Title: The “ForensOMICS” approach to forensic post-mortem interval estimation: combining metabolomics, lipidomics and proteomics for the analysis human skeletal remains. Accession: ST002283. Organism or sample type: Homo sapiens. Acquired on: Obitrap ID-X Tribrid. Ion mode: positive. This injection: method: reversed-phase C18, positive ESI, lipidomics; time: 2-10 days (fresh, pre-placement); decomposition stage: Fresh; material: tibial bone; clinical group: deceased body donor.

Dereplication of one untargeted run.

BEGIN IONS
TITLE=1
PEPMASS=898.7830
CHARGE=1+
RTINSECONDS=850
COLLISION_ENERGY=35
95.0854 8 C7H11+
121.1005 10 C9H13+
125.0857 12
246.9573 12
256.2783 13
287.1051 14
519.1987 14
599.5026 81 C39H67O4+
601.5186 100 C39H69O4+
END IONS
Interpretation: C57H104NO6+; most likely C57H100O6 as [M+NH4]+. No structure assigned.

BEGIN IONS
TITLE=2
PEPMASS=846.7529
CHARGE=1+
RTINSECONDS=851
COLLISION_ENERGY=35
95.0191 14
95.0854 22 C7H11+
115.0146 16
121.1007 20 C9H13+
126.1242 17
140.1023 16
142.0196 17
203.0313 19
210.1931 19
275.7361 22
292.3279 21
440.0458 25
444.0211 22
458.8815 22
492.7369 25
504.9834 21
547.4713 74 C35H63O4+
549.4874 100 C35H65O4+
573.4860 57 C37H65O4+
575.5033 72 C37H67O4+
601.5166 44 C39H69O4+
783.8457 21
END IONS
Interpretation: C53H100NO6+; most likely C53H96O6 as [M+NH4]+. No structure assigned.

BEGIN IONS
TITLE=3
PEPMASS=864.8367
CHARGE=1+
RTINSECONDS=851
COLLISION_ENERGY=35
133.0856 5
537.5231 4 C35H69O3+
563.5390 19 C37H71O3+
565.5547 100 C37H73O3+
577.5182 29
591.5702 92 C39H75O3+
593.5867 6 C39H77O3+
605.5490 5
END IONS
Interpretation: Tentative composition C55H110NO5+.

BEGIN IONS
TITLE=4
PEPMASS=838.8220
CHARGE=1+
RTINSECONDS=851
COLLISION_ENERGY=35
187.0484 5
188.1556 6
537.5231 11 C35H69O3+
551.5023 19
565.5547 100 C37H73O3+
579.5340 12
593.5861 10 C39H77O3+
639.7060 5
END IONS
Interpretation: Tentative composition C53H108NO5+.

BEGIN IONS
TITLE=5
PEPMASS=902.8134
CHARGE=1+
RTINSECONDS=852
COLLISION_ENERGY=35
95.0852 5 C7H11+
109.1009 5 C8H13+
121.1008 4 C9H13+
133.0856 5
177.1126 4
265.2525 6 C18H33O+
601.5173 8 C39H69O4+
602.5237 5
603.5338 100 C39H71O4+
605.5493 11 C39H73O4+
END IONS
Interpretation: [M+NH4]+ of TG 54:3, C57H104O6 (rule-based lipid annotation).

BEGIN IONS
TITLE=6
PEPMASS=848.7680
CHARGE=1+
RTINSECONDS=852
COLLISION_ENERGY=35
89.0593 14
95.0853 22 C7H11+
109.9596 8
133.0859 12
135.9653 7
186.0577 38
191.9023 11
208.8922 11
237.2410 11
243.8101 10
281.8635 12
338.3600 15
368.2988 11
370.4428 13
549.4867 100 C35H65O4+
551.5024 30 C35H67O4+
575.5029 77 C37H67O4+
577.5188 40 C37H69O4+
733.0953 13
768.2189 15
811.9949 12
END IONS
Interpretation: triacylglycerol; TG 50:2; C53H98O6; [M+NH4]+.

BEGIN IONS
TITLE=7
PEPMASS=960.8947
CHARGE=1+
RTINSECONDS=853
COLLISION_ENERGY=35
112.0577 6
119.9157 7
124.1626 6
173.0797 10 C8H13O4+
204.2368 10
245.9543 12
249.9153 10
252.9494 11
260.0644 11
417.8012 12
469.2149 12
489.4514 11 C29H61O5+
577.5181 100 C37H69O4+
605.5516 40
633.5781 12 C41H77O4+
659.5980 33 C43H79O4+
661.6125 79 C43H81O4+
687.6282 88 C45H83O4+
END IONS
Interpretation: [M+NH4]+ of TG 58:2, C61H114O6 (rule-based lipid annotation).

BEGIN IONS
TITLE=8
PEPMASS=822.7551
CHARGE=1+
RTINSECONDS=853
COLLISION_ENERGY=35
89.0595 42
95.0854 19 C7H11+
128.1268 12
133.0858 45
178.0739 15
221.1386 16
224.2463 15
232.8155 17
432.1829 17
472.3447 17
523.4703 53 C33H63O4+
524.8813 18
549.4875 100 C35H65O4+
551.5002 21 C35H67O4+
577.5194 36 C37H69O4+
END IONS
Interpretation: C51H100NO6+; most likely C51H96O6 as [M+NH4]+. No structure assigned.

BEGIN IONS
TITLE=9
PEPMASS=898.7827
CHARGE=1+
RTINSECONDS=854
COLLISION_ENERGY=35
109.1010 9 C8H13+
139.9965 12
141.0167 13
168.9320 14
265.7609 16
271.9977 14
282.8007 17
293.2458 15 C19H33O2+
321.0834 15
354.8232 15
599.5031 65 C39H67O4+
601.5180 100 C39H69O4+
720.1524 16
END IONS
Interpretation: C57H104NO6+; most likely C57H100O6 as [M+NH4]+. No structure assigned. Likely class: Glycerolipids.

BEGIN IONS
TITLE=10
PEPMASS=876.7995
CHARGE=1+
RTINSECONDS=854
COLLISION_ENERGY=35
95.0853 11 C7H11+
109.1011 6 C8H13+
121.1010 5 C9H13+
133.0858 9
135.1167 4 C10H15+
527.7147 4
576.5056 5
577.5182 100 C37H69O4+
602.5236 5
603.5339 63 C39H71O4+
859.6352 7
END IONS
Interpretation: Level 3: TG 52:2 | C55H102O6 | [M+NH4]+.

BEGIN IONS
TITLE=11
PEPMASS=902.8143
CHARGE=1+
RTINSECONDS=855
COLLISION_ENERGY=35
95.0852 8 C7H11+
109.1008 5 C8H13+
121.1009 6 C9H13+
133.0855 9
135.1165 4 C10H15+
601.5182 13 C39H69O4+
602.5219 6
603.5335 100 C39H71O4+
605.5486 11 C39H73O4+
781.6962 4
END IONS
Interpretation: triacylglycerol; TG 54:3; C57H104O6; [M+NH4]+.

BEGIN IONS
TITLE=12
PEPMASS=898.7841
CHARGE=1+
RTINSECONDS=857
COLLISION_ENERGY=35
92.0921 6
106.9136 6
125.9592 7
131.9847 8
149.0083 8 C4H5O6+
155.1792 9 C11H23+
181.9215 10
213.7681 11
227.0811 9
325.7137 11
599.5034 77 C39H67O4+
601.5182 100 C39H69O4+
END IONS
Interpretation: Tentative composition C57H104NO6+.

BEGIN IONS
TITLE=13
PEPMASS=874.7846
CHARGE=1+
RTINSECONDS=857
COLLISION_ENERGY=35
95.0853 11 C7H11+
121.1008 5 C9H13+
133.0857 11
177.1117 4
316.1927 5
572.2424 4
575.4999 6 C37H67O4+
576.5063 6
577.5178 100 C37H69O4+
603.5341 62 C39H71O4+
END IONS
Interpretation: Lipid: TG 52:3 (C55H100O6, [M+NH4]+).

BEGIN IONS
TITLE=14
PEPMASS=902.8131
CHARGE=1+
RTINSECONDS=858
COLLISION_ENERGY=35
95.0853 6 C7H11+
133.0853 5
257.2401 5
335.3174 5
487.5670 4
601.5172 9 C39H69O4+
603.5338 100 C39H71O4+
605.5493 13 C39H73O4+
END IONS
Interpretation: [M+NH4]+ of TG 54:3, C57H104O6 (rule-based lipid annotation).

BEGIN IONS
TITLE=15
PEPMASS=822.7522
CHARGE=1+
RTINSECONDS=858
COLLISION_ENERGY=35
89.0594 66
95.0851 13 C7H11+
107.8747 16
114.9319 17
126.8915 19
133.0858 56
135.8863 21
177.1122 19
197.9463 24
199.8439 24
234.2395 23
317.1391 25
523.4715 53 C33H63O4+
549.4863 100 C35H65O4+
550.0553 28
577.5179 75 C37H69O4+
625.9469 25
END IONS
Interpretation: C51H100NO6+; most likely C51H96O6 as [M+NH4]+. No structure assigned.

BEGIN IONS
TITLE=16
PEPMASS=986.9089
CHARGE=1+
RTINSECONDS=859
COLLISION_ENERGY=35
101.0440 5
107.9884 5
108.9648 6
114.0030 6
128.8707 7
133.0643 6 C9H9O+
211.9299 8
220.2808 8
317.2563 8
373.8617 9
410.1448 8
470.8557 9
601.5177 69 C39H69O4+
603.5340 17 C39H71O4+
687.6288 100 C45H83O4+
689.6434 60 C45H85O4+
721.9829 9
775.6898 9
816.0092 10
END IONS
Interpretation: Lipid: TG 60:3 (C63H116O6, [M+NH4]+).

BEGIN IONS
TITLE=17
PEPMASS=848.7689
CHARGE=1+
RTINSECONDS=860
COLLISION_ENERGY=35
89.0595 18
95.0852 13 C7H11+
102.0253 6
105.0696 13 C8H9+
107.0853 8 C8H11+
109.1009 7 C8H13+
133.0859 14
146.0968 8 C10H12N+
169.8775 9
185.7907 11
186.0580 32
200.2456 10
201.9566 9
204.9253 10
221.1364 9
549.4871 100 C35H65O4+
551.5020 20 C35H67O4+
575.5024 90 C37H67O4+
577.5166 29 C37H69O4+
603.5336 39 C39H71O4+
645.2929 12
END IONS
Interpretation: Lipid: TG 50:2 (C53H98O6, [M+NH4]+).

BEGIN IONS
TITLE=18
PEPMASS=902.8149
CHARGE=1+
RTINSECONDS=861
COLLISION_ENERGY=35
95.0854 8 C7H11+
97.1008 5 C7H13+
109.1011 4 C8H13+
250.9442 4
265.2521 4 C18H33O+
395.1543 4
402.1721 5
441.9586 4
474.7470 4
601.5176 10 C39H69O4+
602.5272 6
603.5337 100 C39H71O4+
605.5444 13
627.9025 5
END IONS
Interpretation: Level 3: TG 54:3 | C57H104O6 | [M+NH4]+.

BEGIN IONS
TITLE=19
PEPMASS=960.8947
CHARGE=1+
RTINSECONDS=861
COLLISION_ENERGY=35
97.1009 6 C7H13+
109.1007 8 C8H13+
121.1225 6
133.9890 7
189.8016 8
263.2375 10
335.8455 9
342.0299 9
575.5032 60 C37H67O4+
603.5342 45 C39H71O4+
605.7279 10
659.5981 15 C43H79O4+
661.6126 100 C43H81O4+
663.6275 28 C43H83O4+
687.6287 23 C45H83O4+
689.6444 16 C45H85O4+
820.0688 10
943.7972 27
957.0593 12
END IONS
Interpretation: Level 3: TG 58:2 | C61H114O6 | [M+NH4]+.

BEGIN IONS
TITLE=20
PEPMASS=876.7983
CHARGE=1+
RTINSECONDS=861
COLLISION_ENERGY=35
95.0851 8 C7H11+
109.1009 5 C8H13+
265.2519 6 C18H33O+
339.2896 4 C21H39O3+
575.4994 8
576.5079 4
577.5180 100 C37H69O4+
579.5275 5
603.5335 59 C39H71O4+
END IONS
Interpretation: [M+NH4]+ of TG 52:2, C55H102O6 (rule-based lipid annotation).

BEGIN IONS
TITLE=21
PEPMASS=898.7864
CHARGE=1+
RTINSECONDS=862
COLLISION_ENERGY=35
93.0697 9 C7H9+
94.0664 5
95.0853 15 C7H11+
164.0607 9
184.9352 9
246.2692 11
268.3123 10
280.1920 10
336.0756 11
374.9224 12
404.3868 11 C27H50NO+
416.3005 12 C22H42NO6+
599.5030 56 C39H67O4+
601.5185 100 C39H69O4+
895.7145 15
END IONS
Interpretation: Tentative composition C57H104NO6+.

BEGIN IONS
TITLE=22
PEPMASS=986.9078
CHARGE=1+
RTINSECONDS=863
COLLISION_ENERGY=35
149.9371 19
162.9788 20
163.1208 16
229.1903 23
249.1650 24
588.4075 24
601.5175 100 C39H69O4+
687.6272 83 C45H83O4+
689.6456 70
729.0649 27
END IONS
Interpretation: triacylglycerol; TG 60:3; C63H116O6; [M+NH4]+.

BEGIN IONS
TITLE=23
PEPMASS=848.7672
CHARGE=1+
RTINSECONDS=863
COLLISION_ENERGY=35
89.0596 9
95.0853 7 C7H11+
99.0822 5
103.0389 6 C4H7O3+
105.0695 8 C8H9+
109.1007 8 C8H13+
133.0858 15
140.0313 7
151.1481 10 C11H19+
186.0578 32
241.2157 11 C15H29O2+
329.8203 11
413.8208 10
549.4874 68 C35H65O4+
551.5016 27 C35H67O4+
575.5029 100 C37H67O4+
577.5169 39 C37H69O4+
603.5351 17 C39H71O4+
737.7079 10
801.4174 10
END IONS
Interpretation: Tentative composition C53H102NO6+.

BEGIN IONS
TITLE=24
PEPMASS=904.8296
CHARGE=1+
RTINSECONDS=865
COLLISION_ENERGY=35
96.1261 7
97.1009 8 C7H13+
98.9093 6
102.9459 7
117.0904 13 C6H13O2+
133.0857 66
177.1115 23
221.1386 12
341.3420 31
353.8032 14
603.5333 42 C39H71O4+
604.5363 26
605.5475 100 C39H73O4+
887.6667 30
END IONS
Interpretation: C57H110NO6+; most likely C57H106O6 as [M+NH4]+. No structure assigned. Likely class: Glycerolipids.

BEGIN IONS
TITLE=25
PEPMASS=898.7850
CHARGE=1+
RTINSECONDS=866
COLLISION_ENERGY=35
94.0184 8
137.0834 11
211.9467 12
265.0761 15
441.9030 15
445.9945 18
599.5031 58 C39H67O4+
601.5190 100 C39H69O4+
713.9062 16
END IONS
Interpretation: Tentative composition C57H104NO6+.
